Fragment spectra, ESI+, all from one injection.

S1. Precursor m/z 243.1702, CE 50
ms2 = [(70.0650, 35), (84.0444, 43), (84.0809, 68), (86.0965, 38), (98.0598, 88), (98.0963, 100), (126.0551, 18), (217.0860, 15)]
Composition C12H23N2O3+; not identified further. Eluted at 0.3 min.
Peak formulas, by exact mass: 70.0650 C4H8N+; 84.0444 C4H6NO+; 84.0809 C5H10N+; 86.0965 C5H12N+; 98.0598 C5H8NO+; 98.0963 C6H12N+; 126.0551 C6H8NO2+

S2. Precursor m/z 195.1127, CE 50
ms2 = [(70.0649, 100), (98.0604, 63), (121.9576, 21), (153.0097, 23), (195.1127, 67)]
Composition C10H15N2O2+; not identified further. Eluted at 0.3 min.
Peak formulas, by exact mass: 70.0649 C4H8N+; 98.0604 C5H8NO+ loss of C5H7NO; 195.1127 C10H15N2O2+ precursor

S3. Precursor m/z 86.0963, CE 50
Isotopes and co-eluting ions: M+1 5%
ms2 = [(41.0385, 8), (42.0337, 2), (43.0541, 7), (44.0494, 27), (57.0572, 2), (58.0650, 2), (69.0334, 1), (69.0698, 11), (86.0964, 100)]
Composition C5H12N+; not identified further. Possibly formed in the source. Eluted at 0.4 min.
Peak formulas, by exact mass: 41.0385 C3H5+ loss of C2H7N; 42.0337 C2H4N+ loss of C3H8; 43.0541 C3H7+ loss of C2H5N; 44.0494 C2H6N+ loss of C3H6; 58.0650 C3H8N+ loss of C2H4; 69.0698 C5H9+ loss of NH3; 86.0964 C5H12N+ precursor

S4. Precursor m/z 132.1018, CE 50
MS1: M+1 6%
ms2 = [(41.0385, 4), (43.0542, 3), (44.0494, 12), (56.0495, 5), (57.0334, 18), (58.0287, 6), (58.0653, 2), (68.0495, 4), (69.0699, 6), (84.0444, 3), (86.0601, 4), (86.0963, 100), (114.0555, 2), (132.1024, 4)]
Formula C6H13NO2, ion [M+H]+. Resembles Leucine (CC(C)CC(N)C(=O)O) but not peak for peak; possibly an isomer. The isomer Norleucine (CCCCC(N)C(=O)O) fits about as well. Belongs to Organic acids and derivatives > Carboxylic acids and derivatives. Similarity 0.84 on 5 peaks. Eluted at 0.4 min.
Peak formulas, by exact mass: 41.0385 C3H5+ loss of C3H9NO2; 43.0542 C3H7+ loss of C3H7NO2; 44.0494 C2H6N+ loss of C4H8O2; 69.0699 C5H9+ loss of CH5NO2; 86.0963 C5H12N+ loss of CH2O2; 132.1024 C6H14NO2+ precursor

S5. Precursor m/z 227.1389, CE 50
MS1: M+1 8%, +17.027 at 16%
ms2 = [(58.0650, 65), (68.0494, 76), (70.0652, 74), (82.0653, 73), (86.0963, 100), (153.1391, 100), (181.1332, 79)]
Likely formula C11H18N2O3 ([M+H]+, ion C11H19N2O3+). Likely class: Carboxylic acids and derivatives. Eluted at 0.4 min.
Candidates for C11H18N2O3 [M+H]+, with the chance of each: 12% cyclo(L-Leu-L-4-Hyp), CC(C)CC1NC(=O)C2CC(O)CN2C1=O; 10% CC(C)CC1NC(=O)C2C(O)CCN2C1=O; 7% CCC(C)C1NC(=O)C2C(O)CCN2C1=O; 4% CCC(C)C1NC(=O)C2CCC(O)N2C1=O; 4% Staphyloamide A, CCC(C)C1NC(=O)C2(O)CCCN2C1=O; 63% none of these
Peak formulas, by exact mass: 58.0650 C3H8N+; 68.0494 C4H6N+; 70.0652 C4H8N+; 82.0653 C5H8N+; 86.0963 C5H12N+; 153.1391 C9H17N2+ loss of C2H2O3; 181.1332 C10H17N2O+ loss of CH2O2

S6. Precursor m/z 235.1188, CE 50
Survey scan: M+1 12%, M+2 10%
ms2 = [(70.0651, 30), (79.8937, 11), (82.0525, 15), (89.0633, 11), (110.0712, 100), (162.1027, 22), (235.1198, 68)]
Composition C11H15N4O2+; not identified further. Likely class: Carboxylic acids and derivatives. Eluted at 0.4 min.
Peak formulas, by exact mass: 70.0651 C4H8N+; 110.0712 C5H8N3+; 162.1027 C9H12N3+ loss of C2H3NO2; 235.1198 C11H15N4O2+ precursor

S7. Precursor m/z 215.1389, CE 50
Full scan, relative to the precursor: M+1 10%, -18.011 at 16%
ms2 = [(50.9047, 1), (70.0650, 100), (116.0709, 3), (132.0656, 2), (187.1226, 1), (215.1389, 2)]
Likely formula C10H18N2O3 ([M+H]+, ion C10H19N2O3+). Likely class: Carboxylic acids and derivatives. Eluted at 0.4 min.
Peak formulas, by exact mass: 70.0650 C4H8N+; 215.1389 C10H19N2O3+ precursor

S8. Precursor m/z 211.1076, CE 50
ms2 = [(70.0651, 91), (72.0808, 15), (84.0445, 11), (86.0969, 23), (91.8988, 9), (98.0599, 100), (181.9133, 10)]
Composition C10H15N2O3+; not identified further. Eluted at 0.4 min.
Candidates for C10H14N2O3 [M+H]+, with the chance of each: 10% Cyclic-Pro-hyp, O=C1C2CC(O)CN2C(=O)C2CCCN12; 90% none of these
Peak formulas, by exact mass: 70.0651 C4H8N+; 72.0808 C4H10N+; 84.0445 C4H6NO+; 86.0969 C5H12N+; 98.0599 C5H8NO+

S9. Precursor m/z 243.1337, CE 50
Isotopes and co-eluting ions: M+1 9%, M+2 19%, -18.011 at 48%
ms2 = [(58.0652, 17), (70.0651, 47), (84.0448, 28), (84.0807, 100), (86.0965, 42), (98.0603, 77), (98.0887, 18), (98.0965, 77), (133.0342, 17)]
Composition C11H19N2O4+; not identified further. Eluted at 0.4 min.
Peak formulas, by exact mass: 58.0652 C3H8N+; 70.0651 C4H8N+; 84.0448 C4H6NO+; 84.0807 C5H10N+; 86.0965 C5H12N+; 98.0603 C5H8NO+; 98.0965 C6H12N+

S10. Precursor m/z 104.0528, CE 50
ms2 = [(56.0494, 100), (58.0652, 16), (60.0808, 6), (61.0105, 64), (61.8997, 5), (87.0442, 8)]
Composition C4H10NS+; not identified further. Possibly formed in the source. Eluted at 0.4 min.
Peak formulas, by exact mass: 56.0494 C3H6N+ loss of CH4S; 58.0652 C3H8N+ loss of CH2S; 60.0808 C3H10N+ loss of CS; 61.0105 C2H5S+ loss of C2H5N

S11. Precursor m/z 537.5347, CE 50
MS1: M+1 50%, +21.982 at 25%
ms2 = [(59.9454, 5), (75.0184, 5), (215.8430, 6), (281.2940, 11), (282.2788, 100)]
Composition C34H69N2O2+; not identified further. Likely class: Fatty Acyls. Eluted at 0.3 min.
Peak formulas, by exact mass: 281.2940 C18H37N2+; 282.2788 C18H36NO+

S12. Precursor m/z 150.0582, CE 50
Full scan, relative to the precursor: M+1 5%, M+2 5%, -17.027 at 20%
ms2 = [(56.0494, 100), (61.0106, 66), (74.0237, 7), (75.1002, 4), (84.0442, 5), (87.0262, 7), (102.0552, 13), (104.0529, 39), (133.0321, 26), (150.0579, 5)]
Putatively Methionine (C5H11NO2S, [M+H]+): CSCCC(N)C(=O)O Isomers are not excluded. Class: Carboxylic acids and derivatives. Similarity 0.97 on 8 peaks. Eluted at 0.3 min.
Peak formulas, by exact mass: 56.0494 C3H6N+ loss of C2H6O2S; 61.0106 C2H5S+ loss of C3H7NO2; 74.0237 C2H4NO2+ loss of C3H8S; 84.0442 C4H6NO+ loss of CH6OS; 87.0262 C4H7S+ loss of CH5NO2; 102.0552 C4H8NO2+ loss of CH4S; 104.0529 C4H10NS+ loss of CH2O2; 133.0321 C5H9O2S+ loss of NH3; 150.0579 C5H12NO2S+ precursor

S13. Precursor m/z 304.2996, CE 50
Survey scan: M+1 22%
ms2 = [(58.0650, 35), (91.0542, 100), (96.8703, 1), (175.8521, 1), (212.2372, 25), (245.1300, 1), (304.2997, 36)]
Composition C21H38N+; not identified further. Likely class: Benzene and substituted derivatives. Eluted at 0.4 min.
Peak formulas, by exact mass: 58.0650 C3H8N+; 91.0542 C7H7+; 212.2372 C14H30N+ loss of C7H8; 304.2997 C21H38N+ precursor

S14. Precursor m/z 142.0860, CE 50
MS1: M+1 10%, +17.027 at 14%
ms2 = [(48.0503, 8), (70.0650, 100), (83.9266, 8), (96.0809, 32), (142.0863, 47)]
Composition C7H12NO2+; not identified further. Eluted at 0.3 min.
Peak formulas, by exact mass: 70.0650 C4H8N+ loss of C3H4O2; 96.0809 C6H10N+ loss of CH2O2; 142.0863 C7H12NO2+ precursor

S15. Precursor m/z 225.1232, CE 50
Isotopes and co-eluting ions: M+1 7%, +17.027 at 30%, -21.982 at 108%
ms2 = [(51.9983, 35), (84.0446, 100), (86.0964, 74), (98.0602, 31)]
Composition C11H17N2O3+; not identified further. Eluted at 0.3 min.
Peak formulas, by exact mass: 84.0446 C4H6NO+; 86.0964 C5H12N+; 98.0602 C5H8NO+

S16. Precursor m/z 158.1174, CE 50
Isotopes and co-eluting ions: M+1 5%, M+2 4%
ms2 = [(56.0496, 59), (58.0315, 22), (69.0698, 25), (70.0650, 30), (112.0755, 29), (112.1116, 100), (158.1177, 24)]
Likely formula C8H15NO2 ([M+H]+, ion C8H16NO2+). Likely class: Carboxylic acids and derivatives. Eluted at 0.3 min.
Candidates for C8H15NO2 [M+H]+, with the chance of each: 15% 2-(ethenylamino)-4-methylpentanoic acid, C=CNC(CC(C)C)C(=O)O; 9% 2-methyl-4-(2-methylpropyl)-1,3-oxazolidin-5-one, CC(C)CC1NC(C)OC1=O; 6% 2-(pentylideneamino)propanoic acid, CCCCC=NC(C)C(=O)O; 5% C=CNC(C(=O)O)C(C)CC (in silico); 65% none of these
Peak formulas, by exact mass: 56.0496 C3H6N+; 69.0698 C5H9+ loss of C3H7NO2; 70.0650 C4H8N+ loss of C4H8O2; 112.0755 C6H10NO+ loss of C2H6O; 112.1116 C7H14N+ loss of CH2O2; 158.1177 C8H16NO2+ precursor

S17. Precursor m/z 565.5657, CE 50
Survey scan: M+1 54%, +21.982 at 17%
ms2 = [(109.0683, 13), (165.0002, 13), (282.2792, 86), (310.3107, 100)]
Composition C36H73N2O2+; not identified further. Eluted at 0.3 min.
Candidates for C36H72N2O2 [M+H]+, with the chance of each: 11% N-[2-(hexadecanoylamino)ethyl]octadecanamide, CCCCCCCCCCCCCCCCCC(=O)NCCNC(=O)CCCCCCCCCCCCCCC; 89% none of these
Peak formulas, by exact mass: 282.2792 C18H36NO+; 310.3107 C20H40NO+

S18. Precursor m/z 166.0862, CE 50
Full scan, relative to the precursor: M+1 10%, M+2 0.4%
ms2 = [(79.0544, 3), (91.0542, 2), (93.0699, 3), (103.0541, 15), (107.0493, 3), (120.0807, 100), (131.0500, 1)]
[M+H]+, C9H11NO2, NC(Cc1ccccc1)C(=O)O, Phenylalanine [level 2] Regioisomers cannot be ruled out by MS2. Compound class: Organic acids and derivatives / Carboxylic acids and derivatives. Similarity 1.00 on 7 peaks. Eluted at 0.4 min.
Peak formulas, by exact mass: 79.0544 C6H7+ loss of C3H5NO2; 91.0542 C7H7+ loss of C2H5NO2; 93.0699 C7H9+ loss of C2H3NO2; 103.0541 C8H7+ loss of CH5NO2; 107.0493 C7H7O+ loss of C2H5NO; 120.0807 C8H10N+ loss of CH2O2; 131.0500 C9H7O+ loss of H2O + NH3

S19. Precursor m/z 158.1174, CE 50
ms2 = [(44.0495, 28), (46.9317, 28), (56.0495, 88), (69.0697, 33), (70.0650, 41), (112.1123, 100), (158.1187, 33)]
Likely formula C8H15NO2 ([M+H]+, ion C8H16NO2+). Likely class: Carboxylic acids and derivatives. Eluted at 0.4 min.
Candidates for C8H15NO2 [M+H]+, with the chance of each: 15% 2-(ethenylamino)-4-methylpentanoic acid, C=CNC(CC(C)C)C(=O)O; 9% 2-methyl-4-(2-methylpropyl)-1,3-oxazolidin-5-one, CC(C)CC1NC(C)OC1=O; 6% 2-(pentylideneamino)propanoic acid, CCCCC=NC(C)C(=O)O; 5% C=CNC(C(=O)O)C(C)CC (in silico); 65% none of these
Peak formulas, by exact mass: 44.0495 C2H6N+; 56.0495 C3H6N+; 69.0697 C5H9+ loss of C3H7NO2; 70.0650 C4H8N+ loss of C4H8O2; 112.1123 C7H14N+ loss of CH2O2; 158.1187 C8H16NO2+ precursor

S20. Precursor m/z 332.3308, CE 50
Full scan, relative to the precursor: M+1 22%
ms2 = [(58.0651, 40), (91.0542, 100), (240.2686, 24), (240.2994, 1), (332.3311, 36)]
[M]+ of C23H42N: Benzyl-dimethyl-tetradecylammonium, CCCCCCCCCCCCCC[N+](C)(C)Cc1ccccc1, or an isomer much like it. Likely class: Benzene and substituted derivatives. Eluted at 0.3 min.
Candidates for C23H42N [M]+, with the chance of each: 97% Benzyl-dimethyl-tetradecylammonium, CCCCCCCCCCCCCC[N+](C)(C)Cc1ccccc1; 3% none of these
Peak formulas, by exact mass: 58.0651 C3H8N+; 91.0542 C7H7+; 240.2686 C16H34N+ loss of C7H8; 332.3311 C23H42N+ precursor

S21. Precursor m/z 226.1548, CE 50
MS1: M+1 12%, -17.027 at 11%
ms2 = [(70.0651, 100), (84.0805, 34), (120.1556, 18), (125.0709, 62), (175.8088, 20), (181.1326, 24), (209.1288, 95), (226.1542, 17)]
Likely formula C11H19N3O2 ([M+H]+, ion C11H20N3O2+). Likely class: Carboxylic acids and derivatives. Eluted at 0.4 min.
Candidates for C11H19N3O2 [M+H]+, with the chance of each: 30% NCCCCC1NC(=O)C2CCCN2C1=O; 70% none of these
Peak formulas, by exact mass: 70.0651 C4H8N+; 84.0805 C5H10N+; 125.0709 C6H9N2O+; 181.1326 C10H17N2O+ loss of CH3NO; 209.1288 C11H17N2O2+ loss of NH3; 226.1542 C11H20N3O2+ precursor

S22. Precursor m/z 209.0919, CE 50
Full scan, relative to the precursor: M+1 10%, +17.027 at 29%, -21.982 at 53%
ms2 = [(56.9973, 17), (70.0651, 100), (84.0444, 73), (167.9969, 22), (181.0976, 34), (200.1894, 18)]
Composition C10H13N2O3+; not identified further. Likely class: Carboxylic acids and derivatives. Eluted at 0.3 min.
Candidates, with the chance of each: 21% 1,7-diazatricyclo[7.3.0.03,7]dodecane-2,6,8-trione, O=C1C2CCC(=O)N2C(=O)C2CCCN12 as [M+H]+; 10% Cyclo(Pro-Glu), O=C(O)CCC1NC(=O)C2CCCN2C1=O as [M+H-H2O]+; 6% PyroGlu-Pro, O=C1CCC(C(=O)N2CCCC2C(=O)O)N1 as [M+H-H2O]+; 63% none of these
Peak formulas, by exact mass: 56.9973 C2HO2+; 70.0651 C4H8N+; 84.0444 C4H6NO+; 181.0976 C9H13N2O2+ loss of CO

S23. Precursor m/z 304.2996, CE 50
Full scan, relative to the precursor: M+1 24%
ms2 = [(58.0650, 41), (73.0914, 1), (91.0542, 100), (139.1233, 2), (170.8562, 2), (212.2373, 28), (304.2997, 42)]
Composition C21H38N+; not identified further. Likely class: Benzene and substituted derivatives. Eluted at 0.4 min.
Peak formulas, by exact mass: 58.0650 C3H8N+; 91.0542 C7H7+; 212.2373 C14H30N+ loss of C7H8; 304.2997 C21H38N+ precursor

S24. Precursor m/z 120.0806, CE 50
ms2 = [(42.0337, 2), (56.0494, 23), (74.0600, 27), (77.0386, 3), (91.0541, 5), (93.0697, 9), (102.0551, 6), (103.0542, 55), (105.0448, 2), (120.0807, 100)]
Composition C8H10N+; not identified further. Possibly formed in the source. Eluted at 0.4 min.
Peak formulas, by exact mass: 42.0337 C2H4N+ loss of C6H6; 56.0494 C3H6N+ loss of C5H4; 77.0386 C6H5+ loss of C2H5N; 91.0541 C7H7+ loss of CH3N; 93.0697 C7H9+ loss of HCN; 103.0542 C8H7+ loss of NH3; 120.0807 C8H10N+ precursor

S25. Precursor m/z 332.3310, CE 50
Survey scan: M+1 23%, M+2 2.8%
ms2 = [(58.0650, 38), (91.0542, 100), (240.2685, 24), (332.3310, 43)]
[M]+ of C23H42N: Benzyl-dimethyl-tetradecylammonium, CCCCCCCCCCCCCC[N+](C)(C)Cc1ccccc1, or an isomer much like it. Likely class: Benzene and substituted derivatives. Eluted at 0.4 min.
Candidates for C23H42N [M]+, with the chance of each: 97% Benzyl-dimethyl-tetradecylammonium, CCCCCCCCCCCCCC[N+](C)(C)Cc1ccccc1; 3% none of these
Peak formulas, by exact mass: 58.0650 C3H8N+; 91.0542 C7H7+; 240.2685 C16H34N+ loss of C7H8; 332.3310 C23H42N+ precursor

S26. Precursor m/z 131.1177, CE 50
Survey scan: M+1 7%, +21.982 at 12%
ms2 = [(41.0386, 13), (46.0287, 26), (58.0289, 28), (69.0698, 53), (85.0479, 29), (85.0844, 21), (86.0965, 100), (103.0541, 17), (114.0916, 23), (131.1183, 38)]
Likely formula C6H14N2O ([M+H]+, ion C6H15N2O+). Likely class: Carboxylic acids and derivatives. Eluted at 0.4 min.
Candidates for C6H14N2O [M+H]+, with the chance of each: 45% N-(5-aminopentyl)formamide, NCCCCCNC=O; 55% none of these
Peak formulas, by exact mass: 41.0386 C3H5+ loss of C3H10N2O; 46.0287 CH4NO+ loss of C5H11N; 58.0289 C2H4NO+ loss of C4H11N; 69.0698 C5H9+ loss of CH6N2O; 86.0965 C5H12N+ loss of CH3NO; 114.0916 C6H12NO+ loss of NH3; 131.1183 C6H15N2O+ precursor

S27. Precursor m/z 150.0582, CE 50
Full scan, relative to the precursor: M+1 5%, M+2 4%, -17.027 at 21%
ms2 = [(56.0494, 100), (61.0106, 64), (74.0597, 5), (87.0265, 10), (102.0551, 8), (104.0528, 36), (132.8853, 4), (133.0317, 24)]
[M+H]+, C5H11NO2S, CSCCC(N)C(=O)O, Methionine [level 2]. (Organic acids and derivatives > Carboxylic acids and derivatives). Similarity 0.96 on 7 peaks. Eluted at 0.4 min.
Peak formulas, by exact mass: 56.0494 C3H6N+ loss of C2H6O2S; 61.0106 C2H5S+ loss of C3H7NO2; 74.0597 C3H8NO+ loss of C2H4OS; 87.0265 C4H7S+ loss of CH5NO2; 102.0551 C4H8NO2+ loss of CH4S; 104.0528 C4H10NS+ loss of CH2O2; 133.0317 C5H9O2S+ loss of NH3

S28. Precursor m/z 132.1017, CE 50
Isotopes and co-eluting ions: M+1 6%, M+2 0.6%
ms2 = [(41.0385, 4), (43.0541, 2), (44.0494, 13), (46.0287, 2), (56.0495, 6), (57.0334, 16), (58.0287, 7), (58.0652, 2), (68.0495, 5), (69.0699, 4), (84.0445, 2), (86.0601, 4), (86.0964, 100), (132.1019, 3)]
Level 3: C6H13NO2 | [M+H]+ | Leucine or isomer | CC(C)CC(N)C(=O)O The spectrum does not separate it from Norleucine (CCCCC(N)C(=O)O). Compound class: Carboxylic acids and derivatives. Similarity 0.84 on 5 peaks. Eluted at 0.3 min.
Peak formulas, by exact mass: 41.0385 C3H5+ loss of C3H9NO2; 43.0541 C3H7+ loss of C3H7NO2; 44.0494 C2H6N+ loss of C4H8O2; 69.0699 C5H9+ loss of CH5NO2; 86.0964 C5H12N+ loss of CH2O2; 132.1019 C6H14NO2+ precursor

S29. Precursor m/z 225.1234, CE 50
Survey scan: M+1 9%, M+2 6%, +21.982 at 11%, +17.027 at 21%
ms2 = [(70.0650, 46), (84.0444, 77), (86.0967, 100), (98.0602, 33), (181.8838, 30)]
Composition C11H17N2O3+; not identified further. Eluted at 0.4 min.
Peak formulas, by exact mass: 70.0650 C4H8N+; 84.0444 C4H6NO+; 86.0967 C5H12N+; 98.0602 C5H8NO+

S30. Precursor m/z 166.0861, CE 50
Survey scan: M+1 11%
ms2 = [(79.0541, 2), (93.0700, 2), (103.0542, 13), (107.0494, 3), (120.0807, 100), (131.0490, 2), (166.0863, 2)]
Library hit: Phenylalanine; C9H11NO2; [M+H]+; c1ccccc1CC(N)C(=O)O. Regioisomers cannot be ruled out by MS2. Compound class: Organic acids and derivatives / Carboxylic acids and derivatives. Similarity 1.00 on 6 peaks. Eluted at 0.3 min.
Peak formulas, by exact mass: 79.0541 C6H7+ loss of C3H5NO2; 93.0700 C7H9+ loss of C2H3NO2; 103.0542 C8H7+ loss of CH5NO2; 107.0494 C7H7O+ loss of C2H5NO; 120.0807 C8H10N+ loss of CH2O2; 131.0490 C9H7O+ loss of H2O + NH3; 166.0863 C9H12NO2+ precursor

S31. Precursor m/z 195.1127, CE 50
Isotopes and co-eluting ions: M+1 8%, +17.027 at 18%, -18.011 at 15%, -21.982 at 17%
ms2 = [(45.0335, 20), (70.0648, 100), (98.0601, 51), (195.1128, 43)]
Composition C10H15N2O2+; not identified further. Eluted at 0.4 min.
Peak formulas, by exact mass: 45.0335 C2H5O+; 70.0648 C4H8N+; 98.0601 C5H8NO+ loss of C5H7NO; 195.1128 C10H15N2O2+ precursor

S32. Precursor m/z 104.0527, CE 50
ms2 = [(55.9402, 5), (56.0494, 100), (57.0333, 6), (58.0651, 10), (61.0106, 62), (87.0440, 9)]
Composition C4H10NS+; not identified further. Possibly formed in the source. Eluted at 0.3 min.
Peak formulas, by exact mass: 56.0494 C3H6N+ loss of CH4S; 58.0651 C3H8N+ loss of CH2S; 61.0106 C2H5S+ loss of C2H5N

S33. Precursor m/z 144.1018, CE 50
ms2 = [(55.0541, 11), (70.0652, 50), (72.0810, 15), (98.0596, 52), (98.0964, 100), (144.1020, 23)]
Composition C7H14NO2+; not identified further. Eluted at 0.3 min.
Peak formulas, by exact mass: 55.0541 C4H7+ loss of C3H7NO2; 70.0652 C4H8N+ loss of C3H6O2; 72.0810 C4H10N+ loss of C3H4O2; 98.0596 C5H8NO+ loss of C2H6O; 98.0964 C6H12N+ loss of CH2O2; 144.1020 C7H14NO2+ precursor

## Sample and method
Species: Escherichia coli
MS platform: Thermo Orbitrap Exploris 240
This injection: material: culture supernatant; time: 2 h; treatment: untreated growth control; strain: clinical isolate; sample source: E coli bacteria medium supernatant; timepoint: 2h
Project: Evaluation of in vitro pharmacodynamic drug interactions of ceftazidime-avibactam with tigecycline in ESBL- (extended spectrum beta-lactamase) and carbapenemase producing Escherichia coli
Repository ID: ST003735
